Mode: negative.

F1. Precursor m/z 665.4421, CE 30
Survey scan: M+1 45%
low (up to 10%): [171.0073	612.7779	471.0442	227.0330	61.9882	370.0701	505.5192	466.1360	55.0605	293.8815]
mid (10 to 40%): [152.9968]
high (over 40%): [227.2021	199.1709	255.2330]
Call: [M-H]- of PG 28:0, C34H67O10P (rule-based lipid annotation). Sum composition; the individual chains are not resolved. Observed at 957 s.
Peak formulas, by exact mass: m/z 255.2330 C16H31O2-; m/z 227.2021 C14H27O2-; m/z 199.1709 C12H23O2-; m/z 152.9968 C3H6O5P-

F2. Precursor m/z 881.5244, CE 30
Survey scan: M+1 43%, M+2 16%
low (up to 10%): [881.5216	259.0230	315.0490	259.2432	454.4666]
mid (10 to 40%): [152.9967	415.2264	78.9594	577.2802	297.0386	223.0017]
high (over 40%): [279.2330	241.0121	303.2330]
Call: C47H78O13P-; most likely C47H79O13P as [M-H]-. No structure assigned. Likely class: Glycerophospholipids. Observed at 965 s.
Peak formulas, by exact mass: m/z 881.5216 precursor; m/z 577.2802 C27H46O11P-; m/z 315.0490 C9H16O10P-; m/z 303.2330 C20H31O2-; m/z 297.0386 C9H14O9P-; m/z 279.2330 C18H31O2-; m/z 259.0230 C6H12O9P-; m/z 241.0121 C6H10O8P-; m/z 223.0017 C6H8O7P-; m/z 152.9967 C3H6O5P-; m/z 78.9594 O3P-

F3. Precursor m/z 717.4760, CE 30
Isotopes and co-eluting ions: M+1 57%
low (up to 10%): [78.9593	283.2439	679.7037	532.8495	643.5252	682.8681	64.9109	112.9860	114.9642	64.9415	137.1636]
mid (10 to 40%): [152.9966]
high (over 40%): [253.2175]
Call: C38H70O10P-; most likely C38H71O10P as [M-H]-. No structure assigned. Likely class: Glycerophospholipids. Observed at 965 s.
Peak formulas, by exact mass: m/z 253.2175 C16H29O2-; m/z 152.9966 C3H6O5P-; m/z 78.9593 O3P-

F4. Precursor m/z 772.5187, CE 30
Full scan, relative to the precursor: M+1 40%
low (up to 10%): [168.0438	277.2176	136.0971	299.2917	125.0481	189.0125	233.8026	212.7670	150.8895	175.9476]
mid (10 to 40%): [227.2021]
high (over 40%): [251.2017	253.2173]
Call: C41H75NO10P-; most likely C40H74NO8P as [M+HCOO]-. No structure assigned. Observed at 969 s.
Peak formulas, by exact mass: m/z 277.2176 C18H29O2-; m/z 253.2173 C16H29O2-; m/z 251.2017 C16H27O2-; m/z 227.2021 C14H27O2-; m/z 168.0438 C4H11NO4P-; m/z 136.0971 C5H14NO3-

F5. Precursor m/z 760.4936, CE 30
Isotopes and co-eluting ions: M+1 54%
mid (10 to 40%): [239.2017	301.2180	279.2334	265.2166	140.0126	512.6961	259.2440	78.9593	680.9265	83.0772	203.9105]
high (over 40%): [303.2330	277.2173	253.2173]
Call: Lipid: PE 18:3_20:4 (C43H72NO8P, [M-H]-). Double-bond positions are not determined. Observed at 969 s.
Peak formulas, by exact mass: m/z 303.2330 C20H31O2-; m/z 301.2180 C20H29O2-; m/z 279.2334 C18H31O2-; m/z 277.2173 C18H29O2-; m/z 265.2166 C17H29O2-; m/z 259.2440 C19H31-; m/z 253.2173 C16H29O2-; m/z 239.2017 C15H27O2-; m/z 140.0126 C2H7NO4P-; m/z 78.9593 O3P-

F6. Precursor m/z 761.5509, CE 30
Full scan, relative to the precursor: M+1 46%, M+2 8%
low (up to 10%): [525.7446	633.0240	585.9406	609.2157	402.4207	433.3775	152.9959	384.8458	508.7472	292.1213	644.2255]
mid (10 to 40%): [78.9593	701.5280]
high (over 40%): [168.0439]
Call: Unknown. Observed at 972 s.

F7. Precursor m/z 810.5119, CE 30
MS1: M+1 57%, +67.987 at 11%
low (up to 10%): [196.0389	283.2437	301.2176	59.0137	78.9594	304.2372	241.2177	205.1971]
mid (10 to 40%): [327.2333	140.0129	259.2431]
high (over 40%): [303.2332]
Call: Lipid: PE 20:4_22:6 (C47H74NO8P, [M-H]-). Observed at 979 s.
Peak formulas, by exact mass: m/z 327.2333 C22H31O2-; m/z 303.2332 C20H31O2-; m/z 301.2176 C20H29O2-; m/z 283.2437 C21H31-; m/z 259.2431 C19H31-; m/z 196.0389 C5H11NO5P-; m/z 140.0129 C2H7NO4P-; m/z 78.9594 O3P-; m/z 59.0137 C2H3O2-

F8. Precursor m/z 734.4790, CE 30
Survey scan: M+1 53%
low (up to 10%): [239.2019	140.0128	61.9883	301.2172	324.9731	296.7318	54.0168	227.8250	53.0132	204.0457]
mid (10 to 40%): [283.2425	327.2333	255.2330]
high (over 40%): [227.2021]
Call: Head-group and chain ions give phosphatidylethanolamine: PE 14:0_22:6, C41H70NO8P, [M-H]-. Observed at 987 s.
Peak formulas, by exact mass: m/z 327.2333 C22H31O2-; m/z 301.2172 C20H29O2-; m/z 283.2425 C21H31-; m/z 255.2330 C16H31O2-; m/z 239.2019 C15H27O2-; m/z 227.2021 C14H27O2-; m/z 140.0128 C2H7NO4P-

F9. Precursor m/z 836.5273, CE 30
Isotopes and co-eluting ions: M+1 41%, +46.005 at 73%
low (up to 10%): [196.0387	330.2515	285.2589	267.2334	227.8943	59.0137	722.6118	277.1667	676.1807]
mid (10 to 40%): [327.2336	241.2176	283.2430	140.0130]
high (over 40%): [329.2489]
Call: Head-group and chain ions give phosphatidylethanolamine: PE 22:5_22:6, C49H76NO8P, [M-H]-. Observed at 987 s.
Peak formulas, by exact mass: m/z 329.2489 C22H33O2-; m/z 327.2336 C22H31O2-; m/z 285.2589 C21H33-; m/z 283.2430 C21H31-; m/z 267.2334 C17H31O2-; m/z 241.2176 C15H29O2-; m/z 196.0387 C5H11NO5P-; m/z 59.0137 C2H3O2-

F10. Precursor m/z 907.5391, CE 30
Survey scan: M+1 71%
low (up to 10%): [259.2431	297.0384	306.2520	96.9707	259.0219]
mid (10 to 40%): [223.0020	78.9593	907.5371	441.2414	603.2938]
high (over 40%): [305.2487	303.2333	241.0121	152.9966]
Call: PI 20:3_20:4, C49H81O13P, [M-H]-; phosphatidylinositol by its class-specific fragments. Observed at 987 s.
Peak formulas, by exact mass: m/z 907.5371 precursor; m/z 603.2938 C29H48O11P-; m/z 441.2414 C23H38O6P-; m/z 305.2487 C20H33O2-; m/z 303.2333 C20H31O2-; m/z 297.0384 C9H14O9P-; m/z 259.2431 C19H31-; m/z 259.0219 C6H12O9P-; m/z 241.0121 C6H10O8P-; m/z 223.0020 C6H8O7P-; m/z 152.9966 C3H6O5P-; m/z 78.9593 O3P-

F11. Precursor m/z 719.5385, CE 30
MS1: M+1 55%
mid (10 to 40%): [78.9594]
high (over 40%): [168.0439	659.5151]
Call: Lipid: SM 32:1;O2 (C37H75N2O6P, [M+HCOO]-). Observed at 990 s.
Peak formulas, by exact mass: m/z 659.5151 C36H72N2O6P-; m/z 168.0439 C4H11NO4P-; m/z 78.9594 O3P-

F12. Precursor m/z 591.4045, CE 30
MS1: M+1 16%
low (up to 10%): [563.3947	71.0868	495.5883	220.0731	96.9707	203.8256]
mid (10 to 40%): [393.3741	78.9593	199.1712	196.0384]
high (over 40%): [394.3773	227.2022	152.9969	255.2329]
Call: PA 14:0_14:0, C31H61O8P, [M-H]-; phosphatidic acid by its class-specific fragments. Branching and the place of the chain on the backbone are not determined. Observed at 991 s.
Peak formulas, by exact mass: m/z 393.3741 C26H49O2-; m/z 255.2329 C16H31O2-; m/z 227.2022 C14H27O2-; m/z 199.1712 C12H23O2-; m/z 196.0384 C9H8O5-•; m/z 152.9969 C3H6O5P-; m/z 96.9707 H2O4P-; m/z 78.9593 O3P-; m/z 71.0868 C5H11-

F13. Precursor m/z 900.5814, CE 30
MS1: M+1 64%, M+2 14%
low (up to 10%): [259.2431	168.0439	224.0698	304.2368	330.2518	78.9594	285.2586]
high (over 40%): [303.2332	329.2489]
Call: C51H83NO10P-; most likely C50H82NO8P as [M+HCOO]-. No structure assigned. Observed at 993 s.
Peak formulas, by exact mass: m/z 329.2489 C22H33O2-; m/z 303.2332 C20H31O2-; m/z 259.2431 C19H31-; m/z 224.0698 C7H15NO5P-; m/z 168.0439 C4H11NO4P-; m/z 78.9594 O3P-

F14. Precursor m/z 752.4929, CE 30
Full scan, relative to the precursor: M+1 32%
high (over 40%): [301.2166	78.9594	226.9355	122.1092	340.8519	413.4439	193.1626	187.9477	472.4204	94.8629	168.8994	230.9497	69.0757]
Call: No confident match or formula. Observed at 994 s.

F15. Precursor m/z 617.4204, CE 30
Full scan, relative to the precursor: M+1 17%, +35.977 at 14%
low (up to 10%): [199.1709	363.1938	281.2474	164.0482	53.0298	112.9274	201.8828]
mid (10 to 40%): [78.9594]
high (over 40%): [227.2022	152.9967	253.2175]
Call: PA 14:0_16:1, C33H63O8P, [M-H]-; phosphatidic acid by its class-specific fragments. Double-bond positions are not determined. Observed at 996 s.
Peak formulas, by exact mass: m/z 253.2175 C16H29O2-; m/z 227.2022 C14H27O2-; m/z 199.1709 C12H23O2-; m/z 152.9967 C3H6O5P-; m/z 78.9594 O3P-

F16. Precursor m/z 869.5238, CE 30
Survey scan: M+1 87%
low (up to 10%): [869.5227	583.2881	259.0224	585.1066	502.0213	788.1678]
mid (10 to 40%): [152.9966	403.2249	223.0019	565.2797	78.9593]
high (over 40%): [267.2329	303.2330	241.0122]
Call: C46H78O13P-; most likely C46H79O13P as [M-H]-. No structure assigned. Likely class: Glycerophospholipids. Observed at 1000 s.
Peak formulas, by exact mass: m/z 869.5227 precursor; m/z 583.2881 C26H48O12P-; m/z 565.2797 C26H46O11P-; m/z 403.2249 C20H36O6P-; m/z 303.2330 C20H31O2-; m/z 267.2329 C17H31O2-; m/z 259.0224 C6H12O9P-; m/z 241.0122 C6H10O8P-; m/z 223.0019 C6H8O7P-; m/z 152.9966 C3H6O5P-; m/z 78.9593 O3P-

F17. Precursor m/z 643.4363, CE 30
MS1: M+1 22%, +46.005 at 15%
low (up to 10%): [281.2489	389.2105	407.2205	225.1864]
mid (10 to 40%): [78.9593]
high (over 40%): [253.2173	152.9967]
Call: [M-H]- of PA 16:1_16:1, C35H65O8P (rule-based lipid annotation). Chain lengths come from the fragments; sn-positions and double-bond positions are open. Observed at 1000 s.
Peak formulas, by exact mass: m/z 389.2105 C19H34O6P-; m/z 281.2489 C18H33O2-; m/z 253.2173 C16H29O2-; m/z 152.9967 C3H6O5P-; m/z 78.9593 O3P-

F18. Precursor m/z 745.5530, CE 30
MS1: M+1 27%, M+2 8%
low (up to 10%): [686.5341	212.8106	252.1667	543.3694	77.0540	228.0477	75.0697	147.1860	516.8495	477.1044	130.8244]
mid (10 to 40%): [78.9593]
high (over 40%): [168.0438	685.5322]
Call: SM 34:2;O2, C39H77N2O6P, [M+HCOO]-; sphingomyelin by its class-specific fragments. Observed at 1000 s.
Peak formulas, by exact mass: m/z 685.5322 C38H74N2O6P-; m/z 168.0438 C4H11NO4P-; m/z 78.9593 O3P-

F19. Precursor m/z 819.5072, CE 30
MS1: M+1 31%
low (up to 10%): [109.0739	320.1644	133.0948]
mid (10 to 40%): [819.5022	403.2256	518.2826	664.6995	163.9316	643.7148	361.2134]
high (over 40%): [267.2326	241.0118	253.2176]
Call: Head-group and chain ions give phosphatidylinositol: PI 16:1_17:1, C42H77O13P, [M-H]-. Double-bond positions are not determined. Observed at 1003 s.
Peak formulas, by exact mass: m/z 819.5022 precursor; m/z 403.2256 C20H36O6P-; m/z 267.2326 C17H31O2-; m/z 253.2176 C16H29O2-; m/z 241.0118 C6H10O8P-

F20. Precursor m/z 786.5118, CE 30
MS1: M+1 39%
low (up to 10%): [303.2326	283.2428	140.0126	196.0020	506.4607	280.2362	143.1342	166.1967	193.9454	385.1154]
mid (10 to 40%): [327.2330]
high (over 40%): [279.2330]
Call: phosphatidylethanolamine; PE 40:8; C45H74NO8P; [M-H]-. Observed at 1006 s.
Peak formulas, by exact mass: m/z 327.2330 C22H31O2-; m/z 303.2326 C20H31O2-; m/z 283.2428 C21H31-; m/z 279.2330 C18H31O2-

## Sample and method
Species: Homo sapiens
Acquired on: Thermo Q Exactive Orbitrap
Run details: strain: MiaPaCa-2; extract: methanol/MTBE/water lipid extraction (upper MTBE phase); material: pancreatic cancer cells; chromatography: Reversed phase; Cadenza CD-C18 HPLC column (3.0 μm) 2.0 mm i.d. x 150 mm length (Imtakt, CD025)
Project: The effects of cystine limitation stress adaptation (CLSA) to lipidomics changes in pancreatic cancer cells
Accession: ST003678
